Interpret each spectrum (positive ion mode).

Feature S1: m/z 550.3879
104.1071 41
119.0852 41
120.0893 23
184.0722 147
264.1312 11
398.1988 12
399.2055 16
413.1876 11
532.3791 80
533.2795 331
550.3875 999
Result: Fragments are those of a lysophosphatidylcholine. Mass fits LPC 20:1, C28H56NO7P, as [M+H]+. Double-bond position and branching are not determined. It comes off at 2.6 min.
Peak formulas, by exact mass: 104.1071: C5H14NO+ | 119.0852: C9H11+ | 184.0722: C5H15NO4P+ | 532.3791: C28H55NO6P+ loss of H2O | 550.3875: C28H57NO7P+ precursor

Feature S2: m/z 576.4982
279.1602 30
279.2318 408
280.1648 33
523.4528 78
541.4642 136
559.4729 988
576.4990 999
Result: Likely formula C36H62O4 ([M+NH4]+, ion C36H66NO4+). Class: Fatty Acyls. It comes off at 3.9 min.
Peak formulas, by exact mass: 279.2318: C18H31O2+ | 523.4528: C36H59O2+ loss of 2 H2O + NH3 | 541.4642: C36H61O3+ loss of H2O + NH3 | 559.4729: C36H63O4+ loss of NH3 | 576.4990: C36H66NO4+ precursor

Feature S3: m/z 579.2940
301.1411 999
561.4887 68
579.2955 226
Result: Composition C32H44NaO8+; not identified further. It comes off at 2.8 min.
Peak formulas, by exact mass: 301.1411: C16H22NaO4+ | 579.2955: C32H44NaO8+ precursor

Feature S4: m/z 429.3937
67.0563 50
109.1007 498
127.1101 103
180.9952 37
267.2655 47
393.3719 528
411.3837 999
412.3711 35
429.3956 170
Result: Likely formula C26H52O4 ([M+H]+, ion C26H53O4+). Class: Fatty Acyls. It comes off at 4.7 min.
Peak formulas, by exact mass: 109.1007: C8H13+ | 393.3719: C26H49O2+ loss of 2 H2O | 411.3837: C26H51O3+ loss of H2O | 429.3956: C26H53O4+ precursor

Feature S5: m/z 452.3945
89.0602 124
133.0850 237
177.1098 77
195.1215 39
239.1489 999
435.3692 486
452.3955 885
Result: Likely formula C24H50O6 ([M+NH4]+, ion C24H54NO6+). Class: Organooxygen compounds. It comes off at 2.6 min.
Peak formulas, by exact mass: 239.1489: C10H23O6+ | 435.3692: C24H51O6+ loss of NH3 | 452.3955: C24H54NO6+ precursor
Structure candidates for C24H50O6 [M+NH4]+, most likely first: CCCCCCCCCCCCCCOCCOCCOCCOCCOCCO 0.43 | CCCCCCCCCCCCC(C)OCCOCCOCCOCCOCCO (in silico) 0.05 | not listed 0.52

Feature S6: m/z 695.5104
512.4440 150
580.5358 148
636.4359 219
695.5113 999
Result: [M+Na]+ of SM 32:2;O2, C37H73N2O6P. It comes off at 4.5 min.
Peak formulas, by exact mass: 636.4359: C34H64NNaO6P+ loss of C3H9N | 695.5113: C37H73N2NaO6P+ precursor

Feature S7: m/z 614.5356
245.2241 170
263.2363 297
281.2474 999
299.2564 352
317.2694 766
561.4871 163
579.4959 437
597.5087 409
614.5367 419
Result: Likely formula C36H68O6 ([M+NH4]+, ion C36H72NO6+). It comes off at 3.0 min.
Peak formulas, by exact mass: 263.2363: C18H31O+ | 281.2474: C18H33O2+ | 299.2564: C18H35O3+ | 317.2694: C18H37O4+ | 561.4871: C36H65O4+ loss of 2 H2O + NH3 | 579.4959: C36H67O5+ loss of H2O + NH3 | 597.5087: C36H69O6+ loss of NH3 | 614.5367: C36H72NO6+ precursor

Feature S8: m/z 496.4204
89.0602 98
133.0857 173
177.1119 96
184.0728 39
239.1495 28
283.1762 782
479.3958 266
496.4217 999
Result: Likely formula C26H54O7 ([M+NH4]+, ion C26H58NO7+). Class: Organooxygen compounds. It comes off at 2.5 min.
Peak formulas, by exact mass: 283.1762: C12H27O7+ | 479.3958: C26H55O7+ loss of NH3 | 496.4217: C26H58NO7+ precursor
Structure candidates for C26H54O7 [M+NH4]+, most likely first: 3,6,9,12,15,18-Hexaoxadotriacontan-1-ol, CCCCCCCCCCCCCCOCCOCCOCCOCCOCCOCCO 0.30 | CCCCCCCCCCCCC(C)OCCOCCOCCOCCOCCOCCO (in silico) 0.07 | not listed 0.63

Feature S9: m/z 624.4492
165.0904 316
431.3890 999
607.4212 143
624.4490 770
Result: Likely formula C35H58O8 ([M+NH4]+, ion C35H62NO8+). Class: Prenol lipids. It comes off at 3.3 min.
Peak formulas, by exact mass: 165.0904: C10H13O2+ | 431.3890: C29H51O2+ loss of C6H11NO6 | 607.4212: C35H59O8+ loss of NH3 | 624.4490: C35H62NO8+ precursor
Structure candidates for C35H58O8 [M+NH4]+, most likely first: Cc1c(C)c2c(c(C)c1OC1OC(C(=O)O)C(O)C(O)C1O)CCC(C)(CCCC(C)CCCC(C)CCCC(C)C)O2 (in silico) 0.23 | not listed 0.77

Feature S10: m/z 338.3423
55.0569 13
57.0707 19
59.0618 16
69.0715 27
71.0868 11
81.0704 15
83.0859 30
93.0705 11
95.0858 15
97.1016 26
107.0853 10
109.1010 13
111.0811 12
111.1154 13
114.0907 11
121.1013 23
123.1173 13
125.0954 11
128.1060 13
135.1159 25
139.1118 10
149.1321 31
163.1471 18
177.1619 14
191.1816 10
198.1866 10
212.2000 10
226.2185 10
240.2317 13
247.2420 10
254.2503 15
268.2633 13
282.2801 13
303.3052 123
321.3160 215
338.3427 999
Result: Lipid FA 22:1 amide (C22H43NO, [M+H]+), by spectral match. The chain is known only by its carbons and double bonds. Class: fatty acid amide. It comes off at 4.6 min.
Peak formulas, by exact mass: 81.0704: C6H9+ | 83.0859: C6H11+ | 93.0705: C7H9+ | 95.0858: C7H11+ | 97.1016: C7H13+ | 107.0853: C8H11+ | 109.1010: C8H13+ | 111.0811: C7H11O+ | 114.0907: C6H12NO+ | 121.1013: C9H13+ | 123.1173: C9H15+ | 125.0954: C8H13O+ | 128.1060: C7H14NO+ | 135.1159: C10H15+ | 139.1118: C9H15O+ loss of C13H29N | 149.1321: C11H17+ loss of C11H27NO | 163.1471: C12H19+ loss of C10H25NO | 212.2000: C13H26NO+ loss of C9H18 | 240.2317: C15H30NO+ loss of C7H14 | 268.2633: C17H34NO+ loss of C5H10 | 282.2801: C18H36NO+ loss of C4H8 | 303.3052: C22H39+ loss of H2O + NH3 | 321.3160: C22H41O+ loss of NH3 | 338.3427: C22H44NO+ precursor

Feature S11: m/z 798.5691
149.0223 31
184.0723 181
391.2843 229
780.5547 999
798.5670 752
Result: Likely formula C44H80NO9P ([M+H]+, ion C44H81NO9P+). Class: Glycerophospholipids. It comes off at 4.6 min.
Peak formulas, by exact mass: 184.0723: C5H15NO4P+ | 391.2843: C24H39O4+ | 780.5547: C44H79NO8P+ loss of H2O | 798.5670: C44H81NO9P+ precursor

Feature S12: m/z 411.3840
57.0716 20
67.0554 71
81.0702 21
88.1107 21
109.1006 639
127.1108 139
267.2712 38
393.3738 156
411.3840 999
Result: Composition C26H51O3+; not identified further. Class: Fatty Acyls. It comes off at 4.6 min.
Peak formulas, by exact mass: 109.1006: C8H13+ | 127.1108: C8H15O+ | 393.3738: C26H49O2+ loss of H2O | 411.3840: C26H51O3+ precursor

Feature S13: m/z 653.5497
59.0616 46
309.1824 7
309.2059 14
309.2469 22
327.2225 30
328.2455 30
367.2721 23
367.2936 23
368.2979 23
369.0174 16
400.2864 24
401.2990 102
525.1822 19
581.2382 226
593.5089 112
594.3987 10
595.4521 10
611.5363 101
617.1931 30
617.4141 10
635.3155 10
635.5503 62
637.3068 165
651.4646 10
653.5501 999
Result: No confident match or formula. It comes off at 3.2 min.

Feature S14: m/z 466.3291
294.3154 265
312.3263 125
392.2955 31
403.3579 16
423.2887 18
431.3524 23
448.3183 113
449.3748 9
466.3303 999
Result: Likely formula C23H48NO6P ([M+H]+, ion C23H49NO6P+). Class: Glycerophospholipids. It comes off at 3.0 min.
Peak formulas, by exact mass: 294.3154: C20H40N+ loss of C3H9O6P | 312.3263: C20H42NO+ loss of C3H7O5P | 423.2887: C21H44O6P+ loss of C2H5N | 448.3183: C23H47NO5P+ loss of H2O | 466.3303: C23H49NO6P+ precursor

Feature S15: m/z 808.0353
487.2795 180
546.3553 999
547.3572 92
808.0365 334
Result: Unknown. It comes off at 2.4 min.

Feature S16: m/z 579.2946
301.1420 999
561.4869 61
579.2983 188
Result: Composition C32H44NaO8+; not identified further. It comes off at 3.4 min.

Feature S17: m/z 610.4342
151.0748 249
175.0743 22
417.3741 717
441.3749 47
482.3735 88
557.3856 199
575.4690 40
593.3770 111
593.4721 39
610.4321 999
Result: Likely formula C34H56O8 ([M+NH4]+, ion C34H60NO8+). Class: Prenol lipids. It comes off at 3.2 min.
Peak formulas, by exact mass: 151.0748: C9H11O2+ | 417.3741: C28H49O2+ loss of C6H11NO6 | 441.3749: C30H49O2+ loss of C4H11NO6 | 482.3735: C32H50O3+• | 557.3856: C34H53O6+ loss of 2 H2O + NH3 | 610.4321: C34H60NO8+ precursor
Structure candidates for C34H56O8 [M+NH4]+, most likely first: Cc1c(OC2OC(C(=O)O)C(O)C(O)C2O)cc2c(c1C)OC(C)(CCCC(C)CCCC(C)CCCC(C)C)CC2 (in silico) 0.19 | not listed 0.81

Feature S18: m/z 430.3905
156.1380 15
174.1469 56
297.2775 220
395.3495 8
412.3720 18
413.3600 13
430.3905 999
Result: Composition C25H52NO4+; not identified further. Class: Fatty Acyls. It comes off at 4.1 min.
Peak formulas, by exact mass: 156.1380: C9H18NO+ | 297.2775: C19H37O2+ loss of C6H15NO2 | 413.3600: C25H49O4+ loss of NH3 | 430.3905: C25H52NO4+ precursor

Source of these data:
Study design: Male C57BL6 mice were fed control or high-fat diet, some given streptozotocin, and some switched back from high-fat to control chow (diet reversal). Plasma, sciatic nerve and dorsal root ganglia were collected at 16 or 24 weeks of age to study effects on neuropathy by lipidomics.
Run type: pooled QC
Data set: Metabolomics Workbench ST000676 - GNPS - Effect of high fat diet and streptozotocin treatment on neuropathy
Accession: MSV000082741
